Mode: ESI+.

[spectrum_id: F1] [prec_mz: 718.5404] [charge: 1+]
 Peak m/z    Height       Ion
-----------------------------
  120.940         4
  149.108         5
  239.222         6
  265.238         6
  308.284         4
  313.259         4
  575.499        19
  576.503        10
  577.517       100 C37H69O4+
  578.521        46
  579.529         6
  599.500         9
  600.508         7
  601.517         6
  621.489        17
  622.495         7 C37H69NO4P+ loss of C2H8O4
  623.494         5
END
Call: Level 3: PE 34:1 | C39H76NO8P | [M+H]+. RT 6.6 min.

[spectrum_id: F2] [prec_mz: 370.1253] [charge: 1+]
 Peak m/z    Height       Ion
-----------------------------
   86.067         5
  135.003         5 C3H4FN2OS+
  140.053         6 C7H10NS+
  178.051       100
  187.089         6 C8H12FN2O2+
  197.110         5 C10H17N2S+
  229.136         9
  238.077        58 C14H9FN3+
  239.080         5
  240.081         6
  289.101         7
END
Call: Formula only (level 4): C16H20FN3O4S, [M+H]+. RT 2.0 min.

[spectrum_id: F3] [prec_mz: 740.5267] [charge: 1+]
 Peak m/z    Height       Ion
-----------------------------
  263.221        11 C14H31O4+
  306.267         7
  337.263         4
  599.502       100 C39H67O4+
  600.508        47
  601.510        11
  603.541         9
END
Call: [M+H]+ of PE 36:4, C41H74NO8P (rule-based lipid annotation). RT 9.3 min.

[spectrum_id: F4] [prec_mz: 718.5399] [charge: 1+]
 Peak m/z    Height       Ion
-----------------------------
   86.066         9
   95.056         8
  109.072         7
  120.939         5
  137.106         6
  239.224         5
  265.237         7
  308.283         4
  337.264         4
  575.503        51 C37H67O4+
  576.506        19
  577.519       100 C37H69O4+
  578.523        38
  579.524        10
  599.509         8
  600.502         7 C38H66NO4+
  621.485        17 C34H70O7P+ loss of C5H7NO
  622.491         7
  655.488         7
END
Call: Fragments are those of a phosphatidylethanolamine. Mass fits PE 34:1, C39H76NO8P, as [M+H]+. Sum composition; the individual chains are not resolved. RT 7.2 min.

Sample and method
Organism or sample type: Leratiomyces ceres
Acquired on: impact HD
Sample: extract: methanol; material: mushroom fruiting body tissue; setting: wild collected, mushroom festival, rural
Title: Mount Pisgah Mushrooms 2019 Samples
